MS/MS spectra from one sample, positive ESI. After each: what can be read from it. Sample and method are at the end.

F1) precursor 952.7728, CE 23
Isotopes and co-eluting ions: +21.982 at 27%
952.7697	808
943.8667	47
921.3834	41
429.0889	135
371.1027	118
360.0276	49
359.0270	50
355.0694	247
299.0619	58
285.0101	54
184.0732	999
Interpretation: No confident match or formula. Eluted at 10.3 min.

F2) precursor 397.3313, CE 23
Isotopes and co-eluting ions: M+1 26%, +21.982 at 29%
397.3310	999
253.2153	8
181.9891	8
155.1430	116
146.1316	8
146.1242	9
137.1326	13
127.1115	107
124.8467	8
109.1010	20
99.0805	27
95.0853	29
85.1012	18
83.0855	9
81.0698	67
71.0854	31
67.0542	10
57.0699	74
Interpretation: Ion formula C24H45O4+; adduct and structure open. Possibly formed in the source. Estimated probability 0.99. Eluted at 10.3 min.
Annotated peaks: m/z 57.0699 C4H9+ | m/z 67.0542 C5H7+ | m/z 71.0854 C5H11+ | m/z 81.0698 C6H9+ | m/z 83.0855 C6H11+ | m/z 85.1012 C6H13+ | m/z 95.0853 C7H11+ | m/z 99.0805 C6H11O+ | m/z 109.1010 C8H13+ | m/z 127.1115 C8H15O+ | m/z 137.1326 C10H17+ | m/z 155.1430 C10H19O+ | m/z 253.2153 C16H29O2+ | m/z 397.3310 C24H45O4+ (precursor)

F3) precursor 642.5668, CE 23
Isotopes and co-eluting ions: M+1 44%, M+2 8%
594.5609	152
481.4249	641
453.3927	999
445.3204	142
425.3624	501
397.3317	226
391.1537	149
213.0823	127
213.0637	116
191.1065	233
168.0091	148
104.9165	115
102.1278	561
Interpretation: Ion formula C38H76NO6+; adduct and structure open. Class: Glycerolipids. Estimated probability 1.00. Eluted at 10.3 min.
Annotated peaks: m/z 191.1065 C12H15O2+ | m/z 397.3317 C24H45O4+ | m/z 425.3624 C26H49O4+ | m/z 453.3927 C28H53O4+ | m/z 481.4249 C30H57O4+

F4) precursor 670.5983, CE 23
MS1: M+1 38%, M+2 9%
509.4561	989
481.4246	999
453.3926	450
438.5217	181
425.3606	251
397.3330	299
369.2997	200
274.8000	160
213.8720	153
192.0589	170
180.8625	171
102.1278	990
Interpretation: Ion formula C40H80NO6+; adduct and structure open. Estimated probability 0.99. Eluted at 10.3 min.
Annotated peaks: m/z 369.2997 C22H41O4+ | m/z 453.3926 C28H53O4+ | m/z 481.4246 C30H57O4+ | m/z 509.4561 C32H61O4+

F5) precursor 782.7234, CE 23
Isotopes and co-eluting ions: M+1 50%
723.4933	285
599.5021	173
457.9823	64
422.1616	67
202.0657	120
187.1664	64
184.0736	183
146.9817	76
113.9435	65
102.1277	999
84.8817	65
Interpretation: Ion formula C48H96NO6+; adduct and structure open. Estimated probability 0.95. Eluted at 10.3 min.
Annotated peaks: m/z 184.0736 C9H12O4+•

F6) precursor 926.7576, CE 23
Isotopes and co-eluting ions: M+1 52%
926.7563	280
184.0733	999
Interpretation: [M+H]+ of PC 46:2, C54H104NO8P (rule-based lipid annotation). Eluted at 10.3 min.
Annotated peaks: m/z 184.0733 C5H15NO4P+ | m/z 926.7563 C54H105NO8P+ (precursor)

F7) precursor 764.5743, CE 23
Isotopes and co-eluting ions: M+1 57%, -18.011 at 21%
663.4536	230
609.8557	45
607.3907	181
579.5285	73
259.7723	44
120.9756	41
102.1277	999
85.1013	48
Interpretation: Unassigned. Eluted at 10.3 min.

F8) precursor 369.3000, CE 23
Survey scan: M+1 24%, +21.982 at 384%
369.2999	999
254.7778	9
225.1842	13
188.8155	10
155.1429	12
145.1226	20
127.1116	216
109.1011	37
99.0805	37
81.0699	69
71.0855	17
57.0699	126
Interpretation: Ion formula C22H41O4+; adduct and structure open. Possibly formed in the source. Estimated probability 1.00. Eluted at 10.3 min.
Annotated peaks: m/z 57.0699 C4H9+ | m/z 71.0855 C5H11+ | m/z 81.0699 C6H9+ | m/z 99.0805 C6H11O+ | m/z 109.1011 C8H13+ | m/z 127.1116 C8H15O+ | m/z 145.1226 C8H17O2+ | m/z 155.1429 C10H19O+ | m/z 225.1842 C14H25O2+ | m/z 369.2999 C22H41O4+ (precursor)

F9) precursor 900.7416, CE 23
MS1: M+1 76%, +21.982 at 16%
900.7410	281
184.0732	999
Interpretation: Lipid: PC 44:1 (C52H102NO8P, [M+H]+). Sum composition; the individual chains are not resolved. Eluted at 10.3 min.
Annotated peaks: m/z 184.0732 C5H15NO4P+ | m/z 900.7410 C52H103NO8P+ (precursor)

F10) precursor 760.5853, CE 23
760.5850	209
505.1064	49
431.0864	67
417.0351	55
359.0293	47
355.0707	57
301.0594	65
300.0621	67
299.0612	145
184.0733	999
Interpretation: Ion C42H83NO8P+, likely [M+H]+ of C42H82NO8P; structure open. Estimated probability 0.94. Eluted at 10.4 min.
Annotated peaks: m/z 184.0733 C5H15NO4P+ | m/z 760.5850 C42H83NO8P+ (precursor)

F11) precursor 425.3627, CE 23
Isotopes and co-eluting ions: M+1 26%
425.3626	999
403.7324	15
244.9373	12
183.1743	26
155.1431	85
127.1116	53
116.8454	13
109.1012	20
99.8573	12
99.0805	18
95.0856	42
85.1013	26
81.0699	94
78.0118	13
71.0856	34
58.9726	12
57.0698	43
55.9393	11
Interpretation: Ion formula C26H49O4+; adduct and structure open. Possibly formed in the source. Estimated probability 1.00. Eluted at 10.4 min.
Annotated peaks: m/z 57.0698 C4H9+ | m/z 71.0856 C5H11+ | m/z 81.0699 C6H9+ | m/z 85.1013 C6H13+ | m/z 95.0856 C7H11+ | m/z 99.0805 C6H11O+ | m/z 109.1012 C8H13+ | m/z 127.1116 C8H15O+ | m/z 155.1431 C10H19O+ | m/z 183.1743 C12H23O+ | m/z 425.3626 C26H49O4+ (precursor)

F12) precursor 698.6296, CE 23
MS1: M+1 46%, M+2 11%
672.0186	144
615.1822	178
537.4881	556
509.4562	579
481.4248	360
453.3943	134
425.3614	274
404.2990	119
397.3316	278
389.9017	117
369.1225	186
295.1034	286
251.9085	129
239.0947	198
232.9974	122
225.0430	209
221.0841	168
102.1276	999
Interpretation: Ion formula C42H84NO6+; adduct and structure open. Estimated probability 0.99. Eluted at 10.4 min.
Annotated peaks: m/z 397.3316 C24H45O4+ | m/z 425.3614 C26H49O4+ | m/z 453.3943 C28H53O4+ | m/z 481.4248 C30H57O4+ | m/z 509.4562 C32H61O4+ | m/z 537.4881 C34H65O4+

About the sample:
Organism or sample type: Homo sapiens
Mass spectrometer: Thermo Orbitrap Exploris 240
Treatment: HCMV infection (TB40/E-GFP)
Strain: HFF-hTERT fibroblasts
Time: 72 hours post infection
Material: cultured fibroblast cells
This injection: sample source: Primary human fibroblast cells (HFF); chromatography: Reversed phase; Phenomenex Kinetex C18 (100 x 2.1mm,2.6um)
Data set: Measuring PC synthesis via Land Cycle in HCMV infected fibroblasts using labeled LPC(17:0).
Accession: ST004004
